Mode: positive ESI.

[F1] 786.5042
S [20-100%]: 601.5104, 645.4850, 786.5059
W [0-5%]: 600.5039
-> PE 40:9, C45H72NO8P, [M+H]+; phosphatidylethanolamine by its class-specific fragments. Only the total of carbons and double bonds is known. Eluted at 5.6 min.

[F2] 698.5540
S [20-100%]: 262.2539 [C18H32N+], 518.4928 [C34H64NO2+ (C6H12O6 lost)], 680.5431 [C40H74NO7+ (H2O lost)], 698.5496 [precursor]
M [5-20%]: 500.4810 [C34H62NO+ (C6H14O7 lost)], 536.5000
W [0-5%]: 280.2638
-> Composition C40H76NO8+; not identified further. Eluted at 5.7 min.

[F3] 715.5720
S [20-100%]: 184.0739 [C5H15NO4P+], 715.5721 [precursor]
M [5-20%]: 680.5452, 698.5518 [C40H77NO6P+ (NH3 lost)]
W [0-5%]: 262.2546 [C18H32N+], 500.4877, 518.4896, 574.4773
-> Lipid: SM 35:2;O2 (C40H79N2O6P, [M+H]+). Eluted at 5.7 min.

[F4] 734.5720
S [20-100%]: 184.0736 [C9H12O4+•], 554.5160 [C34H68NO4+ (C6H12O6 lost)], 572.5238 [C34H70NO5+ (C6H10O5 lost)]
M [5-20%]: 282.2799 [C18H36NO+], 536.4990 [C38H64O+•], 593.5109 [C37H69O5+ (C3H11NO5 lost)]
W [0-5%]: 272.2650, 593.4664
-> Likely formula C40H79NO10 ([M+H]+, ion C40H80NO10+). Likely class: Sphingolipids. Eluted at 5.7 min.

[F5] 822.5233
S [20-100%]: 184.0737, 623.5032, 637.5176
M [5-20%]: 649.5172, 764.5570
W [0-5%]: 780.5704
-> Lipid: PS 39:6 (C45H76NO10P, [M+H]+). Eluted at 5.7 min.

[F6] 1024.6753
S [20-100%]: 520.5071, 830.5649 [C44H80NO13+ (C8H18O5 lost)], 1006.6626 [C52H96NO17+ (H2O lost)], 1024.6654
M [5-20%]: 184.0734, 264.2689 [C18H34N+], 502.4973 [C34H64NO+], 538.5167, 844.6082
W [0-5%]: 682.5593, 862.6192
-> Composition C52H98NO18+; not identified further. This ion alone may not settle the call. Eluted at 5.7 min.

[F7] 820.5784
S [20-100%]: 184.0737 [C5H15NO4P+], 820.5825 [precursor]
M [5-20%]: 792.5515 [C45H79NO8P+ (C2H4 lost)], 793.5543
W [0-5%]: 621.4882, 625.5171, 762.5092 [C43H73NO8P+ (C4H10 lost)]
-> Formula only (level 4): ion C47H83NO8P+; adduct uncertain. Eluted at 5.7 min.

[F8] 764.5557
S [20-100%]: 184.0727 [C5H15NO4P+], 764.5525 [precursor]
M [5-20%]: 623.4918, 762.1002
W [0-5%]: 124.9996 [C2H6O4P+], 454.3266, 621.4843, 622.4863
-> Lipid: PC O-36:6 (C44H78NO7P, [M+H]+). Eluted at 5.8 min.

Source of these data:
Organism or sample type: Mus musculus
Material: Kidney
Method: positive ion mode
Genotype: db/m control
Health: control
Title: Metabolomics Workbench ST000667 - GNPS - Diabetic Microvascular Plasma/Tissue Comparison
